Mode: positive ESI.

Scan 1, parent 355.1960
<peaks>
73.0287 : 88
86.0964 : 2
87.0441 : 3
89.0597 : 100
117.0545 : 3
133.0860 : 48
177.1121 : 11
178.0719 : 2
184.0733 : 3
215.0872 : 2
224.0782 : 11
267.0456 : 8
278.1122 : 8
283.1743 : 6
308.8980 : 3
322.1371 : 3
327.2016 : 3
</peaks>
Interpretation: Likely formula C15H30O9 ([M+H]+, ion C15H31O9+). Confidence 0.97. RT = 0.7 min.
Chance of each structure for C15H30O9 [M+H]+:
- O=COCCOCCOCCOCCOCCOCCOCCO (in silico): 22%
- something else: 78%
Annotated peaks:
- 283.1743 C12H27O7+ (C3H4O2 lost)
- 177.1121 C8H17O4+ (C7H14O5 lost)
- 133.0860 C6H13O3+
- 89.0597 C4H9O2+
- 73.0287 C3H5O2+

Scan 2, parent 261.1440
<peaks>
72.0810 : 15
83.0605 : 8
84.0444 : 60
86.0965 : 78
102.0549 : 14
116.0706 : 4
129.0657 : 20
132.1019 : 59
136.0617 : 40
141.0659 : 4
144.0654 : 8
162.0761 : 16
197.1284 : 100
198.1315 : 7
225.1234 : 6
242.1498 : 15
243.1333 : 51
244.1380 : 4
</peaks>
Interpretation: Likely formula C11H20N2O5 ([M+H]+, ion C11H21N2O5+). Confidence 0.97. RT = 0.6 min.
Chance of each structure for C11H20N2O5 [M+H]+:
- glutamylisoleucine, CCC(C)C(NC(=O)C(N)CCC(=O)O)C(=O)O: 43%
- Glu-Leu, CC(C)CC(NC(=O)C(N)CCC(=O)O)C(=O)O: 3%
- gamma-Glu-Ile, CCC(C)C(NC(=O)CCC(N)C(=O)O)C(=O)O: 3%
- something else: 51%
Annotated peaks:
- 243.1333 C11H19N2O4+ (H2O lost)
- 225.1234 C11H17N2O3+ (2 H2O lost)
- 197.1284 C10H17N2O2+ (CH2O2 + H2O lost)
- 162.0761 C6H12NO4+ (C5H9NO lost)
- 144.0654 C6H10NO3+ (C5H11NO2 lost)
- 141.0659 C6H9N2O2+ (C5H12O3 lost)
- 132.1019 C6H14NO2+ (C5H7NO3 lost)
- 129.0657 C5H9N2O2+ (C6H12O3 lost)
- 116.0706 C5H10NO2+ (C6H11NO3 lost)
- 102.0549 C4H8NO2+ (C7H13NO3 lost)
- 86.0965 C5H12N+ (C6H9NO5 lost)
- 84.0444 C4H6NO+ (C7H15NO4 lost)
- 83.0605 C4H7N2+ (C7H14O5 lost)
- 72.0810 C4H10N+ (C7H11NO5 lost)

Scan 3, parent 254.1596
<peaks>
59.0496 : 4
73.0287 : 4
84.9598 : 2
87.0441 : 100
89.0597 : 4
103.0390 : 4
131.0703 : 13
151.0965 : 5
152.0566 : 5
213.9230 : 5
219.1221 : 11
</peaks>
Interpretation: Likely formula C10H20O6 ([M+NH4]+, ion C10H24NO6+). Confidence 0.97. RT = 0.6 min.
Chance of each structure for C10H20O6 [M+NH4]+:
- O=CCOCCOCCOCCOCCO: 7%
- 2-[2-[2-(2-hydroxyethoxy)ethoxy]ethoxy]ethyl acetate, CC(=O)OCCOCCOCCOCCO (in silico): 3%
- something else: 90%
Annotated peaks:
- 219.1221 C10H19O5+ (H2O + NH3 lost)
- 151.0965 C6H15O4+ (C4H9NO2 lost)
- 131.0703 C6H11O3+ (C4H13NO3 lost)
- 87.0441 C4H7O2+ (C6H17NO4 lost)
- 59.0496 C3H7O+ (C7H17NO5 lost)

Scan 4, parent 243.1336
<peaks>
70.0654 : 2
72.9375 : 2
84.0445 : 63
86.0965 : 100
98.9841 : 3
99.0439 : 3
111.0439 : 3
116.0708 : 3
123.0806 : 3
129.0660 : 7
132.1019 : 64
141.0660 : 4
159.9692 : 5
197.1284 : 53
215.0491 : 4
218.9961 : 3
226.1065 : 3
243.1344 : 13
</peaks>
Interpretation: Ion formula C11H19N2O4+; adduct and structure open. Confidence 1.00. RT = 0.7 min.
Annotated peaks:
- 243.1344 precursor
- 197.1284 C10H17N2O2+ (CH2O2 lost)
- 141.0660 C6H9N2O2+ (C5H10O2 lost)
- 132.1019 C6H14NO2+ (C5H5NO2 lost)
- 129.0660 C5H9N2O2+ (C6H10O2 lost)
- 86.0965 C5H12N+ (C6H7NO4 lost)
- 84.0445 C4H6NO+ (C7H13NO3 lost)

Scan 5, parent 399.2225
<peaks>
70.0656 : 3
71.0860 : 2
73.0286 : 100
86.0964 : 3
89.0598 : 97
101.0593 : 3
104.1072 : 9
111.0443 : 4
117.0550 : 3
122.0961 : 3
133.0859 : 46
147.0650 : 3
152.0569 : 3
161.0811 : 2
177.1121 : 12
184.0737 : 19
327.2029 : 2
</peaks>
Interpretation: Likely formula C17H34O10 ([M+H]+, ion C17H35O10+). Confidence 0.92. RT = 0.7 min.
Chance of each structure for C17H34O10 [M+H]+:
- O=COCCOCCOCCOCCOCCOCCOCCOCCO (in silico): 17%
- O=C(O)CCOCCOCCOCCOCCOCCOCCOCCO: 15%
- something else: 68%
Annotated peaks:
- 184.0737 C9H12O4+•
- 177.1121 C8H17O4+
- 133.0859 C6H13O3+
- 89.0598 C4H9O2+
- 73.0286 C3H5O2+

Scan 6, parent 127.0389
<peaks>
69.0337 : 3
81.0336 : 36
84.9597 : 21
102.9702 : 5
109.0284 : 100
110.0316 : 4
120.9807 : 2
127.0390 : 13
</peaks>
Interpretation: Ion formula C6H7O3+; adduct and structure open. Confidence 1.00. RT = 0.6 min.
Annotated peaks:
- 127.0390 precursor
- 109.0284 C6H5O2+ (H2O lost)
- 81.0336 C5H5O+ (CH2O2 lost)

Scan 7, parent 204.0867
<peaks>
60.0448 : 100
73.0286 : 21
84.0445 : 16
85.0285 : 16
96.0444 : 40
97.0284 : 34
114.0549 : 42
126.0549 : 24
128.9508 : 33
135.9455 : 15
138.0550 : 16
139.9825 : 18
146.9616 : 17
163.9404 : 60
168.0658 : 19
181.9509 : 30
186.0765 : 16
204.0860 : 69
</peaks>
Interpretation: Ion formula C8H14NO5+; adduct and structure open. Confidence 0.99. RT = 0.1 min.
Chance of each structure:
- CC(=O)NC1C(O)C(O)OC(CO)C1O as [M+H-H2O]+: 7%
- CC(=O)NC1C(O)C2COC(O2)C1O as [M+H]+: 6%
- something else: 87%
Annotated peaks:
- 204.0860 precursor
- 186.0765 C8H12NO4+ (H2O lost)
- 168.0658 C8H10NO3+ (2 H2O lost)
- 138.0550 C7H8NO2+ (CH6O3 lost)
- 126.0549 C6H8NO2+ (C2H6O3 lost)
- 114.0549 C5H8NO2+ (C3H6O3 lost)
- 97.0284 C5H5O2+ (C3H9NO3 lost)
- 96.0444 C5H6NO+ (C3H8O4 lost)
- 85.0285 C4H5O2+ (C4H9NO3 lost)
- 84.0445 C4H6NO+ (C4H8O4 lost)
- 73.0286 C3H5O2+ (C5H9NO3 lost)
- 60.0448 C2H6NO+ (C6H8O4 lost)

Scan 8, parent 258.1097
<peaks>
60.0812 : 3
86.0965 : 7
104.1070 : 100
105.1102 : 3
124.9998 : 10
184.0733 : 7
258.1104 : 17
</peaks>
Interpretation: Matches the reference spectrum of Glycero-3-phosphocholine. Formula C8H21NO6P, ion [M]+, structure C[N+](C)(C)CCOP(=O)(O)OCC(O)CO. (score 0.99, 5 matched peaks). RT = 0.3 min.
Annotated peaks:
- 258.1104 precursor
- 184.0733 C5H15NO4P+ (C3H6O2 lost)
- 124.9998 C2H6O4P+ (C6H15NO2 lost)
- 104.1070 C5H14NO+ (C3H7O5P lost)
- 86.0965 C5H12N+ (C3H9O6P lost)
- 60.0812 C3H10N+ (C5H11O6P lost)

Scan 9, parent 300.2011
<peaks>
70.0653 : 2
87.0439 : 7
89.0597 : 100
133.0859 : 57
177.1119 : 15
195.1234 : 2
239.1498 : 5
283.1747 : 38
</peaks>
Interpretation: [M+NH4]+ of C12H26O7: Hexaethylene glycol, OCCOCCOCCOCCOCCOCCO. Class: Organooxygen compounds. Confidence 0.94. RT = 0.7 min.
Chance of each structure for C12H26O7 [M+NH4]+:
- Hexaethylene glycol, OCCOCCOCCOCCOCCOCCO: 94%
- something else: 6%
Annotated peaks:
- 283.1747 C12H27O7+ (NH3 lost)
- 239.1498 C10H23O6+ (*OCCOCCOCCOCCOCCO)
- 133.0859 C6H13O3+ (*CCOCCOCCO)
- 89.0597 C4H9O2+ (*CCOCCO)
- 87.0439 C4H7O2+

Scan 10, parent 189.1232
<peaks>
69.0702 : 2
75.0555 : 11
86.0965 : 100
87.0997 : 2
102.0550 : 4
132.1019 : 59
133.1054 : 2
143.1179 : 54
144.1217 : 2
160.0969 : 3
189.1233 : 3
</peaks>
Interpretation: Likely formula C8H16N2O3 ([M+H]+, ion C8H17N2O3+). Class: Carboxylic acids and derivatives. Confidence 0.97. RT = 0.6 min.
Chance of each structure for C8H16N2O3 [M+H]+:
- Gly-Ile, CCC(C)C(NC(=O)CN)C(=O)O: 15%
- Gly-Leu, CC(C)CC(NC(=O)CN)C(=O)O: 12%
- something else: 73%
Annotated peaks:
- 189.1233 precursor
- 143.1179 C7H15N2O+ (CH2O2 lost)
- 132.1019 C6H14NO2+ (C2H3NO lost)
- 102.0550 C4H8NO2+ (C4H9NO lost)
- 86.0965 C5H12N+ (C3H5NO3 lost)
- 75.0555 C2H7N2O+ (C6H10O2 lost)

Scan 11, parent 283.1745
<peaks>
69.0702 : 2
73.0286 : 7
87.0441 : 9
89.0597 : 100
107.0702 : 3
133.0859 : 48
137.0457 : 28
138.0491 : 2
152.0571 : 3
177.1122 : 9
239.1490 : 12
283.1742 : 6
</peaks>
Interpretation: Level 2: Hexaethylene glycol | C12H26O7 | [M+H]+ | OCCOCCOCCOCCOCCOCCO. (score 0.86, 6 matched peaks). RT = 0.6 min.
Annotated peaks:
- 283.1742 precursor
- 239.1490 C10H23O6+ (C2H4O lost)
- 177.1122 C8H17O4+ (*CCOCCOCCOCCO)
- 133.0859 C6H13O3+ (*CCOCCOCCO)
- 89.0597 C4H9O2+ (*CCOCCO)
- 87.0441 C4H7O2+ (C8H20O5 lost)

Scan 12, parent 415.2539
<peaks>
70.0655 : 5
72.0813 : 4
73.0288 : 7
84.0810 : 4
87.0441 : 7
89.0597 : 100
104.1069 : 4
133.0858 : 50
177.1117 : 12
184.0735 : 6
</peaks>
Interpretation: Tentative: Nonaethylene glycol (C18H38O10, [M+H]+), OCCOCCOCCOCCOCCOCCOCCOCCOCCO, or a close isomer. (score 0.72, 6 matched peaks). RT = 0.7 min.
Annotated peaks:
- 177.1117 C8H17O4+
- 133.0858 C6H13O3+
- 89.0597 C4H9O2+
- 87.0441 C4H7O2+

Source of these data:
Source given for the study: environmental samples
Acquired on: Q Exactive
Preparation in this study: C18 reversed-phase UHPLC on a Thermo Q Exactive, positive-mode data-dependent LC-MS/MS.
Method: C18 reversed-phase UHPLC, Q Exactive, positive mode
Project: EMP 500 Metabolomics
Keywords: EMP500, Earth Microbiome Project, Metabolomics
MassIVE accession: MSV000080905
